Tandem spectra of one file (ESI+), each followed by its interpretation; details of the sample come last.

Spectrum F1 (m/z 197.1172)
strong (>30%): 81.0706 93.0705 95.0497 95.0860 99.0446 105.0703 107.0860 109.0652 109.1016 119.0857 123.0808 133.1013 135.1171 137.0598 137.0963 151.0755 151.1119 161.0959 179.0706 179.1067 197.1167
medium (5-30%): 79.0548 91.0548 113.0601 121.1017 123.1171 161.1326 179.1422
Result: C11H17O3+; most likely C11H16O3 as [M+H]+. No structure assigned. Estimated probability 0.76. Retention time: 0.5 min.
Fragment ions: 197.1167 C11H17O3+ precursor; 179.1067 C11H15O2+ (loss of H2O); 161.0959 C11H13O+ (loss of 2 H2O); 151.1119 C10H15O+ (loss of CH2O2); 151.0755 C9H11O2+ (loss of C2H6O); 137.0598 C8H9O2+ (loss of C3H8O); 123.1171 C9H15+ (loss of C2H2O3); 119.0857 C9H11+ (loss of C2H6O3); 113.0601 C6H9O2+ (loss of C5H8O); 109.1016 C8H13+ (loss of C3H4O3); 109.0652 C7H9O+ (loss of C4H8O2); 107.0860 C8H11+ (loss of C3H6O3); 105.0703 C8H9+ (loss of C3H8O3); 99.0446 C5H7O2+ (loss of C6H10O); 95.0860 C7H11+; 95.0497 C6H7O+; 93.0705 C7H9+; 91.0548 C7H7+; 81.0706 C6H9+; 79.0548 C6H7+
Possible structures for C11H16O3 [M+H]+ (probability): Loliolide, CC1(C)CC(O)CC2(C)OC(=O)C=C12, p=15%; something else, p=85%

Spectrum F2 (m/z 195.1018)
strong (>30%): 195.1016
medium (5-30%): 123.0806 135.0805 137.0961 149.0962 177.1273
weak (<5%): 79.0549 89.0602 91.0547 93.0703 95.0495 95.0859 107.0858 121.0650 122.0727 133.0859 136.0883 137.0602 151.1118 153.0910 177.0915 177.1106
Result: Ion formula C11H15O3+; adduct and structure open. Estimated probability 1.00. Retention time: 0.6 min.
Fragment ions: 195.1016 C11H15O3+ precursor; 177.0915 C11H13O2+ (loss of H2O); 122.0727 C8H10O+•

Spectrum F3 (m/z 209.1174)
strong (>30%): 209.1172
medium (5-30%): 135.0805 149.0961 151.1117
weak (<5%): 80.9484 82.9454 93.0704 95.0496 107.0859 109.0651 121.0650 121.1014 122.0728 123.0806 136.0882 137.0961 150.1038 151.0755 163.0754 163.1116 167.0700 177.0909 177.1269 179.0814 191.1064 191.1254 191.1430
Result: Ion formula C12H17O3+; adduct and structure open. Estimated probability 1.00. Retention time: 0.6 min.
Fragment ions: 209.1172 C12H17O3+ precursor; 191.1064 C12H15O2+ (loss of H2O); 167.0700 C9H11O3+ (loss of C3H6); 163.1116 C11H15O+ (loss of CH2O2); 163.0754 C10H11O2+ (loss of C2H6O); 151.1117 C10H15O+ (loss of C2H2O2); 151.0755 C9H11O2+ (loss of C3H6O); 150.1038 C10H14O+•; 122.0728 C8H10O+•; 121.0650 C8H9O+ (loss of C4H8O2); 109.0651 C7H9O+; 107.0859 C8H11+; 93.0704 C7H9+

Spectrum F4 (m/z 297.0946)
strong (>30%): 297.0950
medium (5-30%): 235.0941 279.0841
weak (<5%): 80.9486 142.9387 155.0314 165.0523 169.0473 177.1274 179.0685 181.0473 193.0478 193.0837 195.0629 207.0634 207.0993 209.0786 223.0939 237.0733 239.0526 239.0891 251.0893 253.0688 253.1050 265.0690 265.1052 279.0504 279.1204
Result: C12H18NaO7+; most likely C12H18O7 as [M+Na]+. No structure assigned. Estimated probability 0.93. Retention time: 0.7 min.
Fragment ions: 297.0950 C12H18NaO7+ precursor; 279.0841 C12H16NaO6+ (loss of H2O); 265.0690 C11H14NaO6+ (loss of CH4O); 253.1050 C11H18NaO5+ (loss of CO2); 253.0688 C10H14NaO6+ (loss of C2H4O); 251.0893 C11H16NaO5+ (loss of CH2O2); 239.0891 C10H16NaO5+ (loss of C2H2O2); 239.0526 C9H12NaO6+ (loss of C3H6O); 237.0733 C10H14NaO5+ (loss of C2H4O2); 235.0941 C11H16NaO4+ (loss of CH2O3); 223.0939 C10H16NaO4+ (loss of C2H2O3); 209.0786 C9H14NaO4+ (loss of C3H4O3); 207.0993 C10H16NaO3+ (loss of C2H2O4); 207.0634 C9H12NaO4+ (loss of C3H6O3); 195.0629 C8H12NaO4+; 193.0837 C9H14NaO3+; 193.0478 C8H10NaO4+; 181.0473 C7H10NaO4+; 179.0685 C8H12NaO3+; 169.0473 C6H10NaO4+; 165.0523 C7H10NaO3+; 155.0314 C5H8NaO4+

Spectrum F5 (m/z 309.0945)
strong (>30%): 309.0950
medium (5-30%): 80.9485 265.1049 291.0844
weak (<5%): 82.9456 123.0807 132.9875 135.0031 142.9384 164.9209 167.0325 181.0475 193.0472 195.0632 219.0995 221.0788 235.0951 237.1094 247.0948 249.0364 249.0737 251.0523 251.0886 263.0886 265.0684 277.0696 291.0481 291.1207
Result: C13H18NaO7+; most likely C13H18O7 as [M+Na]+. No structure assigned. Estimated probability 0.97. Retention time: 0.7 min.
Fragment ions: 309.0950 C13H18NaO7+ precursor; 291.0844 C13H16NaO6+ (loss of H2O); 277.0696 C12H14NaO6+ (loss of CH4O); 265.1049 C12H18NaO5+ (loss of CO2); 265.0684 C11H14NaO6+ (loss of C2H4O); 263.0886 C12H16NaO5+ (loss of CH2O2); 251.0886 C11H16NaO5+ (loss of C2H2O2); 251.0523 C10H12NaO6+ (loss of C3H6O); 249.0737 C11H14NaO5+ (loss of C2H4O2); 247.0948 C12H16NaO4+ (loss of CH2O3); 237.1094 C11H18NaO4+ (loss of C2O3); 235.0951 C11H16NaO4+ (loss of C2H2O3); 221.0788 C10H14NaO4+ (loss of C3H4O3); 219.0995 C11H16NaO3+ (loss of C2H2O4); 195.0632 C8H12NaO4+; 193.0472 C8H10NaO4+; 181.0475 C7H10NaO4+; 167.0325 C6H8NaO4+

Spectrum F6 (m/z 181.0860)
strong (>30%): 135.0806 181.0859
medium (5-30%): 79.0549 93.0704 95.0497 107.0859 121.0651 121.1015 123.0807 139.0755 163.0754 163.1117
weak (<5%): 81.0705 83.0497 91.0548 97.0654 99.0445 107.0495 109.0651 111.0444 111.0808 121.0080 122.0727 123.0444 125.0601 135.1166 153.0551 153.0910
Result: Ion formula C10H13O3+; adduct and structure open. Estimated probability 1.00. Retention time: 0.8 min.
Fragment ions: 181.0859 C10H13O3+ precursor; 163.0754 C10H11O2+ (loss of H2O); 153.0910 C9H13O2+ (loss of CO); 153.0551 C8H9O3+ (loss of C2H4); 139.0755 C8H11O2+ (loss of C2H2O); 125.0601 C7H9O2+ (loss of C3H4O); 123.0444 C7H7O2+ (loss of C3H6O); 121.0651 C8H9O+ (loss of C2H4O2); 111.0808 C7H11O+ (loss of C3H2O2); 111.0444 C6H7O2+ (loss of C4H6O); 109.0651 C7H9O+ (loss of C3H4O2); 107.0859 C8H11+ (loss of C2H2O3); 107.0495 C7H7O+ (loss of C3H6O2); 99.0445 C5H7O2+ (loss of C5H6O); 97.0654 C6H9O+ (loss of C4H4O2); 95.0497 C6H7O+ (loss of C4H6O2); 93.0704 C7H9+ (loss of C3H4O3); 91.0548 C7H7+ (loss of C3H6O3); 83.0497 C5H7O+ (loss of C5H6O2); 81.0705 C6H9+; 79.0549 C6H7+

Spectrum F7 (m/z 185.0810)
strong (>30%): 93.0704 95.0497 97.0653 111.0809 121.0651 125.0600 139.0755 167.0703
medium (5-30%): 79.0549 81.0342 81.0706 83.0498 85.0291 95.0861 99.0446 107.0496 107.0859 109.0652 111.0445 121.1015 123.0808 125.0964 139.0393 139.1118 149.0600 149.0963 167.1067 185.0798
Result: Ion formula C9H13O4+; adduct and structure open. Estimated probability 0.97. Retention time: 0.9 min.
Fragment ions: 185.0798 C9H13O4+ precursor; 167.0703 C9H11O3+ (loss of H2O); 149.0600 C9H9O2+ (loss of 2 H2O); 139.0755 C8H11O2+ (loss of CH2O2); 139.0393 C7H7O3+ (loss of C2H6O); 125.0600 C7H9O2+ (loss of C2H4O2); 121.0651 C8H9O+ (loss of CH2O2 + H2O); 111.0809 C7H11O+ (loss of C2H2O3); 111.0445 C6H7O2+ (loss of C3H6O2); 109.0652 C7H9O+ (loss of C2H4O3); 107.0859 C8H11+ (loss of CH2O4); 107.0496 C7H7O+ (loss of C2H6O3); 99.0446 C5H7O2+ (loss of C4H6O2); 97.0653 C6H9O+ (loss of C3H4O3); 95.0861 C7H11+ (loss of C2H2O4); 95.0497 C6H7O+ (loss of C3H6O3); 93.0704 C7H9+ (loss of C2H4O4); 85.0291 C4H5O2+; 83.0498 C5H7O+; 81.0706 C6H9+; 81.0342 C5H5O+; 79.0549 C6H7+

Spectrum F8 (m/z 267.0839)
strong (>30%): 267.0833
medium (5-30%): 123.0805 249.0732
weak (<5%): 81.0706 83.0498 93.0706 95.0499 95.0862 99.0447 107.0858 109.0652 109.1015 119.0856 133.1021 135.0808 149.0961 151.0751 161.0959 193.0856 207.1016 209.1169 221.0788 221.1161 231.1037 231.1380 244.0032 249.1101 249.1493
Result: C11H16NaO6+; most likely C11H16O6 as [M+Na]+. No structure assigned. Estimated probability 0.92. Retention time: 0.9 min.
Fragment ions: 267.0833 C11H16NaO6+ precursor; 249.0732 C11H14NaO5+ (loss of H2O); 221.0788 C10H14NaO4+ (loss of CH2O2); 193.0856 C11H13O3+ (loss of H3NaO3); 151.0751 C9H11O2+; 119.0856 C9H11+; 109.1015 C8H13+; 109.0652 C7H9O+; 107.0858 C8H11+; 99.0447 C5H7O2+; 95.0862 C7H11+; 95.0499 C6H7O+; 93.0706 C7H9+; 83.0498 C5H7O+; 81.0706 C6H9+

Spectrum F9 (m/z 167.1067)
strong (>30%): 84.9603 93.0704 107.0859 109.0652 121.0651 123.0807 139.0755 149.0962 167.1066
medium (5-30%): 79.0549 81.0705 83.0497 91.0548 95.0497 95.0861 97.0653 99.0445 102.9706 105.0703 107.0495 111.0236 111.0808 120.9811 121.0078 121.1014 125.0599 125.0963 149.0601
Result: Ion formula C10H15O2+; adduct and structure open. Estimated probability 1.00. Retention time: 0.9 min.
Fragment ions: 167.1066 C10H15O2+ precursor; 139.0755 C8H11O2+ (loss of C2H4); 125.0963 C8H13O+ (loss of C2H2O); 125.0599 C7H9O2+ (loss of C3H6); 121.0651 C8H9O+ (loss of C2H6O); 111.0808 C7H11O+ (loss of C3H4O); 109.0652 C7H9O+ (loss of C3H6O); 107.0859 C8H11+ (loss of C2H4O2); 107.0495 C7H7O+ (loss of C3H8O); 105.0703 C8H9+ (loss of C2H6O2); 99.0445 C5H7O2+ (loss of C5H8); 97.0653 C6H9O+ (loss of C4H6O); 95.0861 C7H11+ (loss of C3H4O2); 95.0497 C6H7O+ (loss of C4H8O); 93.0704 C7H9+ (loss of C3H6O2); 91.0548 C7H7+ (loss of C3H8O2); 83.0497 C5H7O+ (loss of C5H8O); 81.0705 C6H9+ (loss of C4H6O2); 79.0549 C6H7+ (loss of C4H8O2)

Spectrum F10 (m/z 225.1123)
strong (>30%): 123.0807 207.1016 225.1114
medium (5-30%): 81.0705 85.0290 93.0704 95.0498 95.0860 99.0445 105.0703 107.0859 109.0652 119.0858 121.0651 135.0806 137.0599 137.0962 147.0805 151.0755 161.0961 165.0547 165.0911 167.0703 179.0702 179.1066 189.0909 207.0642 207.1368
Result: Ion formula C12H17O4+; adduct and structure open. Estimated probability 1.00. Retention time: 0.9 min.
Fragment ions: 225.1114 C12H17O4+ precursor; 207.1016 C12H15O3+ (loss of H2O); 189.0909 C12H13O2+ (loss of 2 H2O); 179.1066 C11H15O2+ (loss of CH2O2); 179.0702 C10H11O3+ (loss of C2H6O); 167.0703 C9H11O3+ (loss of C3H6O); 165.0911 C10H13O2+ (loss of C2H4O2); 165.0547 C9H9O3+ (loss of C3H8O); 161.0961 C11H13O+ (loss of CH2O2 + H2O); 151.0755 C9H11O2+ (loss of C3H6O2); 147.0805 C10H11O+ (loss of C2H6O3); 137.0599 C8H9O2+ (loss of C4H8O2); 121.0651 C8H9O+; 119.0858 C9H11+; 109.0652 C7H9O+; 107.0859 C8H11+; 105.0703 C8H9+; 99.0445 C5H7O2+; 95.0860 C7H11+; 95.0498 C6H7O+; 93.0704 C7H9+; 85.0290 C4H5O2+; 81.0705 C6H9+

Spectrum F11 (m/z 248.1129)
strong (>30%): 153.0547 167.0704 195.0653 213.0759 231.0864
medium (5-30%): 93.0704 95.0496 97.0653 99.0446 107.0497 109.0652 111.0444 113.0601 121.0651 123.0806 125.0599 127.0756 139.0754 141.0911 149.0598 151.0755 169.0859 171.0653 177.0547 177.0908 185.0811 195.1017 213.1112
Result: C10H18NO6+; most likely C10H14O6 as [M+NH4]+. No structure assigned. Estimated probability 0.99. Retention time: 1.0 min.
Fragment ions: 231.0864 C10H15O6+ (loss of NH3); 213.0759 C10H13O5+ (loss of H2O + NH3); 195.0653 C10H11O4+ (loss of 2 H2O + NH3); 185.0811 C9H13O4+ (loss of CH5NO2); 177.0547 C10H9O3+ (loss of H9NO3); 171.0653 C8H11O4+ (loss of C2H7NO2); 169.0859 C9H13O3+ (loss of CH5NO3); 167.0704 C9H11O3+ (loss of CH7NO3); 153.0547 C8H9O3+ (loss of C2H9NO3); 151.0755 C9H11O2+ (loss of CH7NO4); 149.0598 C9H9O2+ (loss of CH9NO4); 141.0911 C8H13O2+; 139.0754 C8H11O2+; 127.0756 C7H11O2+; 125.0599 C7H9O2+; 121.0651 C8H9O+; 113.0601 C6H9O2+; 111.0444 C6H7O2+; 109.0652 C7H9O+; 107.0497 C7H7O+; 99.0446 C5H7O2+; 97.0653 C6H9O+; 95.0496 C6H7O+; 93.0704 C7H9+

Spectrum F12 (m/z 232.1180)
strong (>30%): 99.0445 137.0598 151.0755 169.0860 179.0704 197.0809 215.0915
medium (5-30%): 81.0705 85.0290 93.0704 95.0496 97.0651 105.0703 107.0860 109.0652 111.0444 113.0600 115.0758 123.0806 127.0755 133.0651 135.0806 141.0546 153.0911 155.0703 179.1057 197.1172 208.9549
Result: C10H18NO5+; most likely C10H14O5 as [M+NH4]+. No structure assigned. Estimated probability 0.99. Retention time: 1.1 min.
Fragment ions: 215.0915 C10H15O5+ (loss of NH3); 197.0809 C10H13O4+ (loss of H2O + NH3); 179.0704 C10H11O3+ (loss of 2 H2O + NH3); 169.0860 C9H13O3+ (loss of CH5NO2); 155.0703 C8H11O3+ (loss of C2H7NO2); 153.0911 C9H13O2+ (loss of CH5NO3); 151.0755 C9H11O2+ (loss of CH7NO3); 141.0546 C7H9O3+ (loss of C3H9NO2); 137.0598 C8H9O2+ (loss of C2H9NO3); 133.0651 C9H9O+ (loss of CH9NO4); 127.0755 C7H11O2+; 115.0758 C6H11O2+; 113.0600 C6H9O2+; 111.0444 C6H7O2+; 109.0652 C7H9O+; 107.0860 C8H11+; 105.0703 C8H9+; 99.0445 C5H7O2+; 97.0651 C6H9O+; 95.0496 C6H7O+; 93.0704 C7H9+; 85.0290 C4H5O2+; 81.0705 C6H9+

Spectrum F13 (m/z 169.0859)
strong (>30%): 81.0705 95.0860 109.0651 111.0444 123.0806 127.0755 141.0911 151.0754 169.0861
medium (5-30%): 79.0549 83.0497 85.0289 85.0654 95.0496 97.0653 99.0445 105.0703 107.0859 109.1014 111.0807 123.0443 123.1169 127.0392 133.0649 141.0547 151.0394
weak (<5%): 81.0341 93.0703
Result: Ion formula C9H13O3+; adduct and structure open. Estimated probability 1.00. Possibly an in-source product of F12. Retention time: 1.1 min.
Fragment ions: 169.0861 C9H13O3+ precursor; 151.0754 C9H11O2+ (loss of H2O); 141.0911 C8H13O2+ (loss of CO); 141.0547 C7H9O3+ (loss of C2H4); 133.0649 C9H9O+ (loss of 2 H2O); 127.0755 C7H11O2+ (loss of C2H2O); 127.0392 C6H7O3+ (loss of C3H6); 123.0443 C7H7O2+ (loss of C2H6O); 111.0807 C7H11O+ (loss of C2H2O2); 111.0444 C6H7O2+ (loss of C3H6O); 109.0651 C7H9O+ (loss of C2H4O2); 107.0859 C8H11+ (loss of CH2O3); 105.0703 C8H9+ (loss of CH2O2 + H2O); 99.0445 C5H7O2+ (loss of C4H6O); 97.0653 C6H9O+ (loss of C3H4O2); 95.0860 C7H11+ (loss of C2H2O3); 95.0496 C6H7O+ (loss of C3H6O2); 93.0703 C7H9+ (loss of C2H4O3); 85.0654 C5H9O+ (loss of C4H4O2); 85.0289 C4H5O2+ (loss of C5H8O); 83.0497 C5H7O+ (loss of C4H6O2); 81.0705 C6H9+ (loss of C3H4O3); 81.0341 C5H5O+ (loss of C4H8O2); 79.0549 C6H7+ (loss of C3H6O3)

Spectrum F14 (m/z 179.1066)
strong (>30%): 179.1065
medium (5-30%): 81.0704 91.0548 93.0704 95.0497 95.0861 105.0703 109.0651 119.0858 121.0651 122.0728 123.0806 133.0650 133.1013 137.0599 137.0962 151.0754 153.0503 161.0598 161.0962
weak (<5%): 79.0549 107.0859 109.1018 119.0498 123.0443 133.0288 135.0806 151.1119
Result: Ion formula C11H15O2+; adduct and structure open. Estimated probability 1.00. Retention time: 1.1 min.
Fragment ions: 179.1065 C11H15O2+ precursor; 161.0962 C11H13O+ (loss of H2O); 151.1119 C10H15O+ (loss of CO); 151.0754 C9H11O2+ (loss of C2H4); 137.0599 C8H9O2+ (loss of C3H6); 133.0650 C9H9O+ (loss of C2H6O); 123.0443 C7H7O2+ (loss of C4H8); 122.0728 C8H10O+•; 121.0651 C8H9O+ (loss of C3H6O); 119.0858 C9H11+ (loss of C2H4O2); 119.0498 C8H7O+ (loss of C3H8O); 109.1018 C8H13+ (loss of C3H2O2); 109.0651 C7H9O+ (loss of C4H6O); 107.0859 C8H11+ (loss of C3H4O2); 105.0703 C8H9+ (loss of C3H6O2); 95.0861 C7H11+ (loss of C4H4O2); 95.0497 C6H7O+ (loss of C5H8O); 93.0704 C7H9+ (loss of C4H6O2); 91.0548 C7H7+ (loss of C4H8O2); 81.0704 C6H9+ (loss of C5H6O2); 79.0549 C6H7+

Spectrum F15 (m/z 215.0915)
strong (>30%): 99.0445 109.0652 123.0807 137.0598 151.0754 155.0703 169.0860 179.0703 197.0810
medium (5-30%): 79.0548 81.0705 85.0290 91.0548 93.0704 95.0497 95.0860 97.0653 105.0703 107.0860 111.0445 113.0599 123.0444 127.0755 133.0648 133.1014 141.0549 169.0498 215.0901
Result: Ion formula C10H15O5+; adduct and structure open. Estimated probability 1.00. May be an in-source fragment of F12. Retention time: 1.1 min.
Fragment ions: 215.0901 C10H15O5+ precursor; 197.0810 C10H13O4+ (loss of H2O); 179.0703 C10H11O3+ (loss of 2 H2O); 169.0860 C9H13O3+ (loss of CH2O2); 169.0498 C8H9O4+ (loss of C2H6O); 155.0703 C8H11O3+ (loss of C2H4O2); 151.0754 C9H11O2+ (loss of CH2O2 + H2O); 141.0549 C7H9O3+ (loss of C3H6O2); 137.0598 C8H9O2+ (loss of C2H6O3); 133.0648 C9H9O+ (loss of CH6O4); 127.0755 C7H11O2+ (loss of C3H4O3); 123.0444 C7H7O2+ (loss of C3H8O3); 113.0599 C6H9O2+; 111.0445 C6H7O2+; 109.0652 C7H9O+; 107.0860 C8H11+; 105.0703 C8H9+; 99.0445 C5H7O2+; 97.0653 C6H9O+; 95.0860 C7H11+; 95.0497 C6H7O+; 93.0704 C7H9+; 91.0548 C7H7+; 85.0290 C4H5O2+; 81.0705 C6H9+; 79.0548 C6H7+

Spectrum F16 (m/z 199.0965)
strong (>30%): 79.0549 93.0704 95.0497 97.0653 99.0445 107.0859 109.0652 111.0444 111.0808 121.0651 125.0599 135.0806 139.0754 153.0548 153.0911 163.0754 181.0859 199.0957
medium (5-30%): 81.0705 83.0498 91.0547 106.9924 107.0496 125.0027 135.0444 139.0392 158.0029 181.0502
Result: C10H15O4+; most likely C10H14O4 as [M+H]+. No structure assigned. Estimated probability 0.84. Retention time: 1.2 min.
Fragment ions: 199.0957 C10H15O4+ precursor; 181.0859 C10H13O3+ (loss of H2O); 163.0754 C10H11O2+ (loss of 2 H2O); 153.0911 C9H13O2+ (loss of CH2O2); 153.0548 C8H9O3+ (loss of C2H6O); 139.0754 C8H11O2+ (loss of C2H4O2); 139.0392 C7H7O3+ (loss of C3H8O); 135.0444 C8H7O2+ (loss of C2H8O2); 125.0599 C7H9O2+ (loss of C3H6O2); 121.0651 C8H9O+ (loss of C2H6O3); 111.0808 C7H11O+ (loss of C3H4O3); 111.0444 C6H7O2+ (loss of C4H8O2); 109.0652 C7H9O+ (loss of C3H6O3); 107.0859 C8H11+ (loss of C2H4O4); 107.0496 C7H7O+ (loss of C3H8O3); 99.0445 C5H7O2+; 97.0653 C6H9O+; 95.0497 C6H7O+; 93.0704 C7H9+; 91.0547 C7H7+; 83.0498 C5H7O+; 81.0705 C6H9+; 79.0549 C6H7+

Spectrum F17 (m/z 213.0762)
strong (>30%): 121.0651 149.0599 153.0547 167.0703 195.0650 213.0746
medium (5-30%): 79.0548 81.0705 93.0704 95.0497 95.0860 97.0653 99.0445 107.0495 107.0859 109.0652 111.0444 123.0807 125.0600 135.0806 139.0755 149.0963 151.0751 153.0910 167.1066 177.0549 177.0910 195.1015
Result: Ion formula C10H13O5+; adduct and structure open. Estimated probability 1.00. Retention time: 1.2 min.
Fragment ions: 213.0746 C10H13O5+ precursor; 195.0650 C10H11O4+ (loss of H2O); 177.0549 C10H9O3+ (loss of 2 H2O); 167.0703 C9H11O3+ (loss of CH2O2); 153.0547 C8H9O3+ (loss of C2H4O2); 151.0751 C9H11O2+ (loss of CH2O3); 149.0599 C9H9O2+ (loss of CH2O2 + H2O); 139.0755 C8H11O2+ (loss of C2H2O3); 125.0600 C7H9O2+ (loss of C3H4O3); 121.0651 C8H9O+ (loss of C2H4O4); 111.0444 C6H7O2+; 109.0652 C7H9O+; 107.0859 C8H11+; 107.0495 C7H7O+; 99.0445 C5H7O2+; 97.0653 C6H9O+; 95.0860 C7H11+; 95.0497 C6H7O+; 93.0704 C7H9+; 81.0705 C6H9+; 79.0548 C6H7+

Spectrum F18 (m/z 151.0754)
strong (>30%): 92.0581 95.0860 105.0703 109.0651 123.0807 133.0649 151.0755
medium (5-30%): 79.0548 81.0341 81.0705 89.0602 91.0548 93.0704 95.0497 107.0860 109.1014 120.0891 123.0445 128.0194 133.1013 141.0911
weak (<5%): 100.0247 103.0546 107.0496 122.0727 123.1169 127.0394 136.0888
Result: Ion formula C9H11O2+; adduct and structure open. Estimated probability 1.00. Retention time: 1.2 min.
Fragment ions: 151.0755 C9H11O2+ precursor; 133.0649 C9H9O+ (loss of H2O); 123.0445 C7H7O2+ (loss of C2H4); 109.0651 C7H9O+ (loss of C2H2O); 107.0860 C8H11+ (loss of CO2); 105.0703 C8H9+ (loss of CH2O2); 95.0860 C7H11+ (loss of C2O2); 95.0497 C6H7O+ (loss of C3H4O); 93.0704 C7H9+ (loss of C2H2O2); 91.0548 C7H7+ (loss of C2H4O2); 81.0705 C6H9+ (loss of C3H2O2); 81.0341 C5H5O+ (loss of C4H6O); 79.0548 C6H7+ (loss of C3H4O2)

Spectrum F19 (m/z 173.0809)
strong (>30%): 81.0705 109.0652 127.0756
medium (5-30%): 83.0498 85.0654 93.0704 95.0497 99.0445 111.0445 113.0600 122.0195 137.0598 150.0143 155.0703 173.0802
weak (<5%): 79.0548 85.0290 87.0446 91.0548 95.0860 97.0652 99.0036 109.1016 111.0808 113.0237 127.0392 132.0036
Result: Ion formula C8H13O4+; adduct and structure open. Estimated probability 1.00. Retention time: 1.3 min.
Fragment ions: 173.0802 C8H13O4+ precursor; 155.0703 C8H11O3+ (loss of H2O); 137.0598 C8H9O2+ (loss of 2 H2O); 127.0756 C7H11O2+ (loss of CH2O2); 113.0600 C6H9O2+ (loss of C2H4O2); 113.0237 C5H5O3+ (loss of C3H8O); 111.0445 C6H7O2+ (loss of C2H6O2); 109.0652 C7H9O+ (loss of CH2O2 + H2O); 99.0445 C5H7O2+ (loss of C3H6O2); 95.0860 C7H11+ (loss of CH2O4); 95.0497 C6H7O+ (loss of C2H6O3); 93.0704 C7H9+ (loss of CH4O4); 85.0654 C5H9O+ (loss of C3H4O3); 83.0498 C5H7O+ (loss of C3H6O3); 81.0705 C6H9+ (loss of C2H4O4); 79.0548 C6H7+ (loss of C2H6O4)

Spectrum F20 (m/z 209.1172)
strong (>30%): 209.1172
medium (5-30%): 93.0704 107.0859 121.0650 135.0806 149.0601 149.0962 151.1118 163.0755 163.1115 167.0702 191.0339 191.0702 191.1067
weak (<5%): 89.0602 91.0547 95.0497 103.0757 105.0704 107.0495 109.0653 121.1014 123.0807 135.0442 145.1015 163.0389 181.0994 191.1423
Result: Ion formula C12H17O3+; adduct and structure open. Estimated probability 1.00. Retention time: 1.3 min.
Fragment ions: 209.1172 C12H17O3+ precursor; 191.1067 C12H15O2+ (loss of H2O); 167.0702 C9H11O3+ (loss of C3H6); 163.1115 C11H15O+ (loss of CH2O2); 163.0755 C10H11O2+ (loss of C2H6O); 151.1118 C10H15O+ (loss of C2H2O2); 149.0601 C9H9O2+ (loss of C3H8O); 145.1015 C11H13+ (loss of CH2O2 + H2O); 135.0442 C8H7O2+ (loss of C4H10O); 121.0650 C8H9O+ (loss of C4H8O2); 109.0653 C7H9O+; 107.0859 C8H11+; 107.0495 C7H7O+; 105.0704 C8H9+; 103.0757 C5H11O2+; 95.0497 C6H7O+; 93.0704 C7H9+; 91.0547 C7H7+

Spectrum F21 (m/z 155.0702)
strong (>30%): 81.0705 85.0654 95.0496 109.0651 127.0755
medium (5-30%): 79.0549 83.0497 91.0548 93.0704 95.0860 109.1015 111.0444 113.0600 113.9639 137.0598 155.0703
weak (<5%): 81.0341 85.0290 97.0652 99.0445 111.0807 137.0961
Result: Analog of 4-hydroxyphenylacetic acid (O=C(O)Cc1ccc(O)cc1); mass difference +2.0157, +H2. Likely C8H10O3, observed as [M+H]+. The scaffold is a hypothesis. Retention time: 1.3 min.
Fragment ions: 155.0703 C8H11O3+ precursor; 127.0755 C7H11O2+ (loss of CO); 113.0600 C6H9O2+ (loss of C2H2O); 111.0807 C7H11O+ (loss of CO2); 111.0444 C6H7O2+ (loss of C2H4O); 109.0651 C7H9O+ (loss of CH2O2); 97.0652 C6H9O+ (loss of C2H2O2); 95.0496 C6H7O+ (loss of C2H4O2); 93.0704 C7H9+ (loss of CH2O3); 85.0654 C5H9O+ (loss of C3H2O2); 83.0497 C5H7O+ (loss of C3H4O2); 81.0705 C6H9+ (loss of C2H2O3); 79.0549 C6H7+ (loss of C2H4O3)

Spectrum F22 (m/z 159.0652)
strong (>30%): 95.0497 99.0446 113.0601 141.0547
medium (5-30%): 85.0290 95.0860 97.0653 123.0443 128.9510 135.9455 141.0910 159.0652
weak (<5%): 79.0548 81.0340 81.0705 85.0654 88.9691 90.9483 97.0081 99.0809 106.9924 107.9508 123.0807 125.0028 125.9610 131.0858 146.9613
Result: Ion formula C7H11O4+; adduct and structure open. Estimated probability 1.00. Retention time: 1.4 min.
Fragment ions: 159.0652 C7H11O4+ precursor; 141.0547 C7H9O3+ (loss of H2O); 123.0443 C7H7O2+ (loss of 2 H2O); 113.0601 C6H9O2+ (loss of CH2O2); 99.0446 C5H7O2+ (loss of C2H4O2); 97.0653 C6H9O+ (loss of CH2O3); 95.0497 C6H7O+ (loss of CH2O2 + H2O); 85.0654 C5H9O+ (loss of C2H2O3); 85.0290 C4H5O2+ (loss of C3H6O2); 81.0705 C6H9+ (loss of CH2O4); 79.0548 C6H7+ (loss of CH4O4)

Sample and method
Organism listed for the study: Lingulodinium
Acquired on: Q Exactive
Study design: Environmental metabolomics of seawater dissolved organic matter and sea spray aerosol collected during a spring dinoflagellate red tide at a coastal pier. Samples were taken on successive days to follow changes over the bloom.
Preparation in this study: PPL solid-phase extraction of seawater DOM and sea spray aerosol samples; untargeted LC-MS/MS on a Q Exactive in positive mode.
This injection: setting: coastal pier, red tide bloom; method: positive mode; material: sea spray aerosol (PPL extracted)
Project: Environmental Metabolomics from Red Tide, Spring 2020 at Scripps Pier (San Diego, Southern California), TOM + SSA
Keywords: DOM, TOM, Environmental Metabolomics, Sea Spray Aerosols, Red Tide, Dinoflagelate
Repository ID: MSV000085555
